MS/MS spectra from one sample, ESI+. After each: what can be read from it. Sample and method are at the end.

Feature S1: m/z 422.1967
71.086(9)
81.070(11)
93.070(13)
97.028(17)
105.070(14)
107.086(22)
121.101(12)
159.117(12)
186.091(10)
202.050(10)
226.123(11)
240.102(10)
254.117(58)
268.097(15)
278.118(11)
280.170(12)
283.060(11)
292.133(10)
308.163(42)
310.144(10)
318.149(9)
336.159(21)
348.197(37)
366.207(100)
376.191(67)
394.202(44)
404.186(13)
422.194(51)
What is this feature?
Ion formula C25H28NO5+; adduct and structure open. RT = 11.7 min.
Fragment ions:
- 71.086 C5H11+
- 81.070 C6H9+
- 93.070 C7H9+
- 97.028 C5H5O2+
- 105.070 C8H9+
- 107.086 C8H11+
- 121.101 C9H13+
- 159.117 C12H15+
- 186.091 C12H12NO+
- 202.050 C11H8NO3+
- 226.123 C15H16NO+
- 240.102 C15H14NO2+
- 254.117 C16H16NO2+
- 268.097 C16H14NO3+
- 278.118 C18H16NO2+
- 280.170 C19H22NO+
- 283.060 C16H11O5+
- 292.133 C19H18NO2+
- 308.163 C20H22NO2+
- 310.144 C19H20NO3+
- 318.149 C21H20NO2+
- 336.159 C21H22NO3+
- 348.197 C23H26NO2+
- 366.207 C23H28NO3+
- 376.191 C24H26NO3+
- 394.202 C24H28NO4+
- 404.186 C25H26NO4+
- 422.194 C25H28NO5+ (precursor)

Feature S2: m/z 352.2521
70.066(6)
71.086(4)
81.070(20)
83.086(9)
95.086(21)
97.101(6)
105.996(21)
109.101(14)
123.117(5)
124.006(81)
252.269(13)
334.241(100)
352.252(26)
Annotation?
Ion C17H38NO4S+, likely [M+H]+ of C17H37NO4S; structure open. Likely class: Organic sulfonic acids and derivatives. RT = 11.7 min.
Possible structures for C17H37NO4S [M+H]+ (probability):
- Capnine, CC(C)CCCCCCCCCCCC(O)C(N)CS(=O)(=O)O 0.30
- CCCCCCCCCCCCCCC(O)C(N)CS(=O)(=O)O (in silico) 0.08
- not listed 0.62
Fragment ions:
- 70.066 C4H8N+
- 71.086 C5H11+
- 81.070 C6H9+
- 83.086 C6H11+
- 95.086 C7H11+
- 97.101 C7H13+
- 105.996 C2H4NO2S+
- 109.101 C8H13+
- 123.117 C9H15+
- 124.006 C2H6NO3S+
- 252.269 C17H34N+
- 334.241 C17H36NO3S+
- 352.252 C17H38NO4S+ (precursor)

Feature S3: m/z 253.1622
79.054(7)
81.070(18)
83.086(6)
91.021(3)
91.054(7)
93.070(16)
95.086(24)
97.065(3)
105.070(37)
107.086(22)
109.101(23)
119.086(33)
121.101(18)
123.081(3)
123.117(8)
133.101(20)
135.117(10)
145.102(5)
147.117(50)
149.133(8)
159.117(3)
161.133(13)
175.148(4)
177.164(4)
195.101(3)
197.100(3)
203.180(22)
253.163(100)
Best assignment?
Best ion formula, uncertain: C15H25OS+. RT = 11.8 min.
Fragment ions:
- 79.054 C6H7+
- 81.070 C6H9+
- 83.086 C6H11+
- 91.021 C3H7OS+
- 91.054 C7H7+
- 93.070 C7H9+
- 95.086 C7H11+
- 97.065 C6H9O+
- 105.070 C8H9+
- 107.086 C8H11+
- 109.101 C8H13+
- 119.086 C9H11+
- 121.101 C9H13+
- 123.081 C8H11O+
- 123.117 C9H15+
- 133.101 C10H13+
- 135.117 C10H15+
- 145.102 C11H13+
- 147.117 C11H15+
- 149.133 C11H17+
- 159.117 C12H15+
- 161.133 C12H17+
- 175.148 C13H19+
- 177.164 C13H21+
- 197.100 C11H17OS+
- 203.180 C15H23+
- 253.163 C15H25OS+ (precursor)

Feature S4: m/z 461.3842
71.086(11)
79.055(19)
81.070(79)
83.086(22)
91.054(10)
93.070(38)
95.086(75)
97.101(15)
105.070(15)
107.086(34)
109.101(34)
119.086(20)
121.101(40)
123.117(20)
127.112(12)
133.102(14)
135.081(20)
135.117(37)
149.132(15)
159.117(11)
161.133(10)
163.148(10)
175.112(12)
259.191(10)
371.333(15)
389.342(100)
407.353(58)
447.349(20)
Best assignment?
Ion C26H53O6+, likely [M+H]+ of C26H52O6; structure open. RT = 11.8 min.
Possible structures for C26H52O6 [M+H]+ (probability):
- 2,16,17,21-tetrahydroxyhexacosanoic acid, CCCCCC(O)CCCC(O)C(O)CCCCCCCCCCCCCC(O)C(=O)O 0.11
- [1,2,2,3,3-pentakis(hydroxymethyl)cycloicosyl]methanol, OCC1(CO)CCCCCCCCCCCCCCCCCC(CO)(CO)C1(CO)CO 0.03
- not listed 0.86
Fragment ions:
- 71.086 C5H11+
- 79.055 C6H7+
- 81.070 C6H9+
- 83.086 C6H11+
- 91.054 C7H7+
- 93.070 C7H9+
- 95.086 C7H11+
- 97.101 C7H13+
- 105.070 C8H9+
- 107.086 C8H11+
- 109.101 C8H13+
- 119.086 C9H11+
- 121.101 C9H13+
- 123.117 C9H15+
- 127.112 C8H15O+
- 133.102 C10H13+
- 135.081 C9H11O+
- 135.117 C10H15+
- 149.132 C11H17+
- 159.117 C12H15+
- 161.133 C12H17+
- 163.148 C12H19+
- 175.112 C12H15O+
- 259.191 C14H27O4+
- 371.333 C26H43O+
- 389.342 C26H45O2+
- 407.353 C26H47O3+

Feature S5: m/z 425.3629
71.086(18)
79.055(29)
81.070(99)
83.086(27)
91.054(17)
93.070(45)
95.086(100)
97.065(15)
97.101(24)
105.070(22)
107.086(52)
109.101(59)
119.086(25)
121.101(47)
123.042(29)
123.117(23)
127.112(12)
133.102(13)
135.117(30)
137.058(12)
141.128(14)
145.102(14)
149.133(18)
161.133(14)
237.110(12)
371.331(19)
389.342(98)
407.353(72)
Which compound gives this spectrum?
Ion formula C26H49O4+; adduct and structure open. Likely class: Fatty Acyls. RT = 11.8 min.
Fragment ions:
- 71.086 C5H11+
- 79.055 C6H7+
- 81.070 C6H9+
- 83.086 C6H11+
- 91.054 C7H7+
- 93.070 C7H9+
- 95.086 C7H11+
- 97.065 C6H9O+
- 97.101 C7H13+
- 105.070 C8H9+
- 107.086 C8H11+
- 109.101 C8H13+
- 119.086 C9H11+
- 121.101 C9H13+
- 123.117 C9H15+
- 127.112 C8H15O+
- 133.102 C10H13+
- 135.117 C10H15+
- 141.128 C9H17O+
- 145.102 C11H13+
- 149.133 C11H17+
- 161.133 C12H17+
- 371.331 C26H43O+
- 389.342 C26H45O2+
- 407.353 C26H47O3+

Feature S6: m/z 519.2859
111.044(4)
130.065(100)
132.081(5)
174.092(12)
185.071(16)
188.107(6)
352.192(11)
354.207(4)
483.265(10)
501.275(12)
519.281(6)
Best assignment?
Ion C31H39N2O5+, likely [M+H]+ of C31H38N2O5; structure open. RT = 11.8 min.
Fragment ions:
- 111.044 C6H7O2+
- 130.065 C9H8N+
- 132.081 C9H10N+
- 174.092 C11H12NO+
- 185.071 C11H9N2O+
- 188.107 C12H14NO+
- 352.192 C22H26NO3+
- 354.207 C22H28NO3+
- 483.265 C31H35N2O3+
- 501.275 C31H37N2O4+
- 519.281 C31H39N2O5+ (precursor)

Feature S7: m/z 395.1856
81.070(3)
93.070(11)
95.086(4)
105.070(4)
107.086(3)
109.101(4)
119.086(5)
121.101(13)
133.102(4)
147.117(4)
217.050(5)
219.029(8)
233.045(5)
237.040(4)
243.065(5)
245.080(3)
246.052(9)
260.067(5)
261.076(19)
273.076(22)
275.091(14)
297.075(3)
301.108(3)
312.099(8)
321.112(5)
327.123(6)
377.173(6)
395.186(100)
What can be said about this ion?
The ion is best explained as C24H27O5+. RT = 12.0 min.
Fragment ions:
- 81.070 C6H9+
- 93.070 C7H9+
- 95.086 C7H11+
- 105.070 C8H9+
- 107.086 C8H11+
- 109.101 C8H13+
- 119.086 C9H11+
- 121.101 C9H13+
- 133.102 C10H13+
- 147.117 C11H15+
- 217.050 C12H9O4+
- 219.029 C11H7O5+
- 233.045 C12H9O5+
- 243.065 C14H11O4+
- 245.080 C14H13O4+
- 246.052 C13H10O5+•
- 260.067 C14H12O5+•
- 261.076 C14H13O5+
- 273.076 C15H13O5+
- 275.091 C15H15O5+
- 297.075 C17H13O5+
- 301.108 C17H17O5+
- 312.099 C18H16O5+•
- 321.112 C20H17O4+
- 327.123 C19H19O5+
- 377.173 C24H25O4+
- 395.186 C24H27O5+ (precursor)

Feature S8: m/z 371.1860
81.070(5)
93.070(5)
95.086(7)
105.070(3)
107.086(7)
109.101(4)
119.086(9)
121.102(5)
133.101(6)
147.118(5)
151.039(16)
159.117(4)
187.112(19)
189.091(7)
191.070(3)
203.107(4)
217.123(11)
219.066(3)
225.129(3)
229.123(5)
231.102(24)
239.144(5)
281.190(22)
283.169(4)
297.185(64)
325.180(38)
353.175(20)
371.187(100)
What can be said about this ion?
Best ion formula, uncertain: C22H27O5+. RT = 12.0 min.
Fragment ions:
- 81.070 C6H9+
- 93.070 C7H9+
- 95.086 C7H11+
- 105.070 C8H9+
- 107.086 C8H11+
- 109.101 C8H13+
- 119.086 C9H11+
- 121.102 C9H13+
- 133.101 C10H13+
- 147.118 C11H15+
- 151.039 C8H7O3+
- 159.117 C12H15+
- 187.112 C13H15O+
- 189.091 C12H13O2+
- 191.070 C11H11O3+
- 203.107 C13H15O2+
- 217.123 C14H17O2+
- 219.066 C12H11O4+
- 225.129 C16H17O+
- 229.123 C15H17O2+
- 231.102 C14H15O3+
- 239.144 C17H19O+
- 281.190 C20H25O+
- 283.169 C19H23O2+
- 297.185 C20H25O2+
- 325.180 C21H25O3+
- 353.175 C22H25O4+
- 371.187 C22H27O5+ (precursor)

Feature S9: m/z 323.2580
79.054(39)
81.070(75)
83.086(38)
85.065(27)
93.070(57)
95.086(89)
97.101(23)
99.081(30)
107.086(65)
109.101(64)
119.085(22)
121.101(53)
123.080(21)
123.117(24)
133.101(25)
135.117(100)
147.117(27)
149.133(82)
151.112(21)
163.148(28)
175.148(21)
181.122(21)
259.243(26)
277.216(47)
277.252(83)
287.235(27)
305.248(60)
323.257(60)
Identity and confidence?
Ion C20H35O3+, likely [M+H]+ of C20H34O3; structure open. Likely class: Prenol lipids. RT = 12.1 min.
Possible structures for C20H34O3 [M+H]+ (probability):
- Imbricatolic Acid, C=C1CCC2C(C)(C(=O)O)CCCC2(C)C1CCC(C)CCO 0.12
- not listed 0.88
Fragment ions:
- 79.054 C6H7+
- 81.070 C6H9+
- 83.086 C6H11+
- 85.065 C5H9O+
- 93.070 C7H9+
- 95.086 C7H11+
- 97.101 C7H13+
- 99.081 C6H11O+
- 107.086 C8H11+
- 109.101 C8H13+
- 119.085 C9H11+
- 121.101 C9H13+
- 123.080 C8H11O+
- 123.117 C9H15+
- 133.101 C10H13+
- 135.117 C10H15+
- 147.117 C11H15+
- 149.133 C11H17+
- 151.112 C10H15O+
- 163.148 C12H19+
- 175.148 C13H19+
- 181.122 C11H17O2+
- 259.243 C19H31+
- 277.216 C18H29O2+
- 277.252 C19H33O+
- 305.248 C20H33O2+
- 323.257 C20H35O3+ (precursor)

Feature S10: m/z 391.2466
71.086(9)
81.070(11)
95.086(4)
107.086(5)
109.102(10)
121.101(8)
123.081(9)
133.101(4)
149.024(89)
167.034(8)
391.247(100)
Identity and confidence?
Ion C21H36NaO5+, likely [M+Na]+ of C21H36O5; structure open. RT = 12.1 min.
Fragment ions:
- 71.086 C5H11+
- 81.070 C6H9+
- 95.086 C7H11+
- 107.086 C8H11+
- 109.102 C8H13+
- 121.101 C9H13+
- 123.081 C8H11O+
- 133.101 C10H13+
- 149.024 C8H5O3+
- 167.034 C8H7O4+
- 391.247 C21H36NaO5+ (precursor)

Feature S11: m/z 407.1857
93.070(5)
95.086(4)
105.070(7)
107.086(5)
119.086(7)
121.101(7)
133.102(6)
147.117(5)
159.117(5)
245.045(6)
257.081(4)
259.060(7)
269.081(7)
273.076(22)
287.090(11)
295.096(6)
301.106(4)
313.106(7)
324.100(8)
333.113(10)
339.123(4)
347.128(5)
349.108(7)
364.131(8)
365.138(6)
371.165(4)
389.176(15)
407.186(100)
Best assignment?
Ion formula C25H27O5+; adduct and structure open. RT = 12.3 min.
Fragment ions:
- 93.070 C7H9+
- 95.086 C7H11+
- 105.070 C8H9+
- 107.086 C8H11+
- 119.086 C9H11+
- 121.101 C9H13+
- 133.102 C10H13+
- 147.117 C11H15+
- 159.117 C12H15+
- 245.045 C13H9O5+
- 257.081 C15H13O4+
- 259.060 C14H11O5+
- 269.081 C16H13O4+
- 273.076 C15H13O5+
- 287.090 C16H15O5+
- 295.096 C18H15O4+
- 301.106 C17H17O5+
- 313.106 C18H17O5+
- 324.100 C19H16O5+•
- 333.113 C21H17O4+
- 339.123 C20H19O5+
- 347.128 C22H19O4+
- 349.108 C21H17O5+
- 364.131 C22H20O5+•
- 365.138 C22H21O5+
- 371.165 C25H23O3+
- 389.176 C25H25O4+
- 407.186 C25H27O5+ (precursor)

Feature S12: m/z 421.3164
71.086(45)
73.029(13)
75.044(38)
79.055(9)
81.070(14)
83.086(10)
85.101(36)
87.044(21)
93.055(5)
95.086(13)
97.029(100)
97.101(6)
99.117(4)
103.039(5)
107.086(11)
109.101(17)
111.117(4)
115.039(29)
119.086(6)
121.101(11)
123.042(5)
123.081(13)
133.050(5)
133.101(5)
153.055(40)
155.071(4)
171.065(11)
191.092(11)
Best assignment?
Ion C22H45O7+, likely [M+H]+ of C22H44O7; structure open. RT = 12.3 min.
Possible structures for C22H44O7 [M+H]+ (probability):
- CCCCCCCCCCCCCCOCC(O)COC1C(O)C(O)C(O)C1O (in silico) 0.14
- not listed 0.86
Fragment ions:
- 71.086 C5H11+
- 73.029 C3H5O2+
- 75.044 C3H7O2+
- 79.055 C6H7+
- 81.070 C6H9+
- 83.086 C6H11+
- 85.101 C6H13+
- 87.044 C4H7O2+
- 93.055 C3H9O3+
- 95.086 C7H11+
- 97.029 C5H5O2+
- 97.101 C7H13+
- 99.117 C7H15+
- 103.039 C4H7O3+
- 107.086 C8H11+
- 109.101 C8H13+
- 111.117 C8H15+
- 115.039 C5H7O3+
- 119.086 C9H11+
- 121.101 C9H13+
- 123.081 C8H11O+
- 133.050 C5H9O4+
- 133.101 C10H13+
- 153.055 C8H9O3+
- 155.071 C8H11O3+
- 171.065 C8H11O4+
- 191.092 C8H15O5+

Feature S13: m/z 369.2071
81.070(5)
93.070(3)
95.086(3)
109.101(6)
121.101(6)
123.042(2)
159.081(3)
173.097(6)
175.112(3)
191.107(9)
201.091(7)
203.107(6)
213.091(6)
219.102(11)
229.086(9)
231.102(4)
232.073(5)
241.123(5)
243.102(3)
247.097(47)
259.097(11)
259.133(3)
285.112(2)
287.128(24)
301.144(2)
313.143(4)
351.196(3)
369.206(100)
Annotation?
Best ion formula, uncertain: C23H29O4+. RT = 12.3 min.
Fragment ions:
- 81.070 C6H9+
- 93.070 C7H9+
- 95.086 C7H11+
- 109.101 C8H13+
- 121.101 C9H13+
- 159.081 C11H11O+
- 173.097 C12H13O+
- 175.112 C12H15O+
- 191.107 C12H15O2+
- 201.091 C13H13O2+
- 203.107 C13H15O2+
- 213.091 C14H13O2+
- 219.102 C13H15O3+
- 229.086 C14H13O3+
- 231.102 C14H15O3+
- 241.123 C16H17O2+
- 243.102 C15H15O3+
- 247.097 C14H15O4+
- 259.097 C15H15O4+
- 259.133 C16H19O3+
- 285.112 C17H17O4+
- 287.128 C17H19O4+
- 301.144 C18H21O4+
- 313.143 C19H21O4+
- 351.196 C23H27O3+
- 369.206 C23H29O4+ (precursor)

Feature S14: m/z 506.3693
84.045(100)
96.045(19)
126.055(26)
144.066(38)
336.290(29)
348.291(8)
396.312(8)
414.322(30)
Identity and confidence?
Ion C26H52NO8+, likely [M+H]+ of C26H51NO8; structure open. Likely class: Organooxygen compounds. RT = 12.3 min.
Fragment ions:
- 84.045 C4H6NO+
- 96.045 C5H6NO+
- 126.055 C6H8NO2+
- 144.066 C6H10NO3+
- 396.312 C23H42NO4+
- 414.322 C23H44NO5+

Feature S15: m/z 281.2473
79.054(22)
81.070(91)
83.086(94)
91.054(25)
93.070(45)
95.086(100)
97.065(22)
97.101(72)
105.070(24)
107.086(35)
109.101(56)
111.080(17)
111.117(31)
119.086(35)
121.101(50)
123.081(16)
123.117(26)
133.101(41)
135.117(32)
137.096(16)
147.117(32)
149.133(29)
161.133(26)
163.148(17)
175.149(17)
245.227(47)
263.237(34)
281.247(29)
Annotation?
Ion formula C18H33O2+; adduct and structure open. Likely class: Fatty Acyls. RT = 12.6 min.
Fragment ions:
- 79.054 C6H7+
- 81.070 C6H9+
- 83.086 C6H11+
- 91.054 C7H7+
- 93.070 C7H9+
- 95.086 C7H11+
- 97.065 C6H9O+
- 97.101 C7H13+
- 105.070 C8H9+
- 107.086 C8H11+
- 109.101 C8H13+
- 111.080 C7H11O+
- 111.117 C8H15+
- 119.086 C9H11+
- 121.101 C9H13+
- 123.081 C8H11O+
- 123.117 C9H15+
- 133.101 C10H13+
- 135.117 C10H15+
- 137.096 C9H13O+
- 147.117 C11H15+
- 149.133 C11H17+
- 163.148 C12H19+
- 245.227 C18H29+
- 263.237 C18H31O+
- 281.247 C18H33O2+ (precursor)

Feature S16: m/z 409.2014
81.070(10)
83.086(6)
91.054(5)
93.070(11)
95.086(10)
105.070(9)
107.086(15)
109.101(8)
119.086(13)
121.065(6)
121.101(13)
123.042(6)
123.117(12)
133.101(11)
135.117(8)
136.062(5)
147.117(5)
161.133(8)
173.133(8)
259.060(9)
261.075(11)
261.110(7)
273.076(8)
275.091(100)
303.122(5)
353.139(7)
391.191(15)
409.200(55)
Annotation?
Ion formula C25H29O5+; adduct and structure open. RT = 12.6 min.
Fragment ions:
- 81.070 C6H9+
- 83.086 C6H11+
- 91.054 C7H7+
- 93.070 C7H9+
- 95.086 C7H11+
- 105.070 C8H9+
- 107.086 C8H11+
- 109.101 C8H13+
- 119.086 C9H11+
- 121.065 C8H9O+
- 121.101 C9H13+
- 123.117 C9H15+
- 133.101 C10H13+
- 135.117 C10H15+
- 147.117 C11H15+
- 161.133 C12H17+
- 173.133 C13H17+
- 259.060 C14H11O5+
- 261.075 C14H13O5+
- 273.076 C15H13O5+
- 275.091 C15H15O5+
- 303.122 C17H19O5+
- 353.139 C21H21O5+
- 391.191 C25H27O4+
- 409.200 C25H29O5+ (precursor)

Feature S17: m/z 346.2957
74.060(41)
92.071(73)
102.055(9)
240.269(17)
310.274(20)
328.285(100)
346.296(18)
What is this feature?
Ion C19H40NO4+, likely [M+H]+ of C19H39NO4; structure open. Likely class: Fatty Acyls. RT = 12.7 min.
Possible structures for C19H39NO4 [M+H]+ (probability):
- CCCCCCCCCCCCCCC(O)C(=O)NC(CO)CO (in silico) 0.16
- not listed 0.84
Fragment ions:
- 74.060 C3H8NO+
- 92.071 C3H10NO2+
- 102.055 C4H8NO2+
- 240.269 C16H34N+
- 310.274 C19H36NO2+
- 328.285 C19H38NO3+
- 346.296 C19H40NO4+ (precursor)

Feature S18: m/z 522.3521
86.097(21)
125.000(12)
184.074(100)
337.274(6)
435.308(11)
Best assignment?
Ion formula C26H53NO7P+; adduct and structure open. Likely class: Glycerophospholipids. RT = 12.8 min.
Fragment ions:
- 86.097 C5H12N+
- 125.000 C2H6O4P+
- 184.074 C5H15NO4P+
- 337.274 C21H37O3+

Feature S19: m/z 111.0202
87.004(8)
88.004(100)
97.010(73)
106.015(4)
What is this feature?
Unknown. RT = 12.9 min

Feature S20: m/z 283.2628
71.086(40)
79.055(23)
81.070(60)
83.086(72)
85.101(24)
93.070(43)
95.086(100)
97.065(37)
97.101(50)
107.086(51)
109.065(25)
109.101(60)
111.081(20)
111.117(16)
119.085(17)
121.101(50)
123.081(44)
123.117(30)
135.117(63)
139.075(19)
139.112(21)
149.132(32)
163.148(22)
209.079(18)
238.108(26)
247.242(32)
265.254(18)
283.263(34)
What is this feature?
Ion formula C18H35O2+; adduct and structure open. RT = 13.1 min.
Fragment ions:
- 71.086 C5H11+
- 79.055 C6H7+
- 81.070 C6H9+
- 83.086 C6H11+
- 85.101 C6H13+
- 93.070 C7H9+
- 95.086 C7H11+
- 97.065 C6H9O+
- 97.101 C7H13+
- 107.086 C8H11+
- 109.065 C7H9O+
- 109.101 C8H13+
- 111.081 C7H11O+
- 111.117 C8H15+
- 119.085 C9H11+
- 121.101 C9H13+
- 123.081 C8H11O+
- 123.117 C9H15+
- 135.117 C10H15+
- 139.112 C9H15O+
- 149.132 C11H17+
- 247.242 C18H31+
- 265.254 C18H33O+
- 283.263 C18H35O2+ (precursor)

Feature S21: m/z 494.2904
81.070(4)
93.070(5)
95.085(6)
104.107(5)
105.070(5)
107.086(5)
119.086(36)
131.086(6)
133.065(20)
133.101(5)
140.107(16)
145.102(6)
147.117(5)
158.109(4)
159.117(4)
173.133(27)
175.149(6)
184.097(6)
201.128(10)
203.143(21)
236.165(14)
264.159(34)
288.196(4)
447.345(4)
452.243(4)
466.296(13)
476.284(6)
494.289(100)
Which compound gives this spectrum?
Ion formula C30H40NO5+; adduct and structure open. RT = 13.1 min.
Fragment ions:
- 81.070 C6H9+
- 93.070 C7H9+
- 95.085 C7H11+
- 104.107 C5H14NO+
- 105.070 C8H9+
- 107.086 C8H11+
- 119.086 C9H11+
- 131.086 C10H11+
- 133.065 C9H9O+
- 133.101 C10H13+
- 140.107 C8H14NO+
- 145.102 C11H13+
- 147.117 C11H15+
- 158.109 C12H14+•
- 159.117 C12H15+
- 173.133 C13H17+
- 175.149 C13H19+
- 184.097 C9H14NO3+
- 201.128 C14H17O+
- 203.143 C14H19O+
- 236.165 C14H22NO2+
- 264.159 C15H22NO3+
- 288.196 C18H26NO2+
- 452.243 C27H34NO5+
- 466.296 C29H40NO4+
- 494.289 C30H40NO5+ (precursor)

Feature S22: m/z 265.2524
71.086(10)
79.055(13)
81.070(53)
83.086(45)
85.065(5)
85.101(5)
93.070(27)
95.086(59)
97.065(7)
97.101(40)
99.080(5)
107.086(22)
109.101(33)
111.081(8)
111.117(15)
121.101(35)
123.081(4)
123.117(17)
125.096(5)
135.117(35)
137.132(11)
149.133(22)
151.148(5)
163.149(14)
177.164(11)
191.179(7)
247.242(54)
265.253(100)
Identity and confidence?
Ion formula C18H33O+; adduct and structure open. RT = 13.2 min.
Fragment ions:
- 71.086 C5H11+
- 79.055 C6H7+
- 81.070 C6H9+
- 83.086 C6H11+
- 85.065 C5H9O+
- 85.101 C6H13+
- 93.070 C7H9+
- 95.086 C7H11+
- 97.065 C6H9O+
- 97.101 C7H13+
- 99.080 C6H11O+
- 107.086 C8H11+
- 109.101 C8H13+
- 111.081 C7H11O+
- 111.117 C8H15+
- 121.101 C9H13+
- 123.081 C8H11O+
- 123.117 C9H15+
- 125.096 C8H13O+
- 135.117 C10H15+
- 137.132 C10H17+
- 149.133 C11H17+
- 151.148 C11H19+
- 163.149 C12H19+
- 177.164 C13H21+
- 191.179 C14H23+
- 247.242 C18H31+
- 265.253 C18H33O+ (precursor)

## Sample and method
Study organism: Solanum lycopersicum
Mass spectrometer: Q Exactive
Material: soil
Extract: methanol-water (1:1)
Method: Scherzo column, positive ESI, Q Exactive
Study: Tomato Endophyte Positive Mode
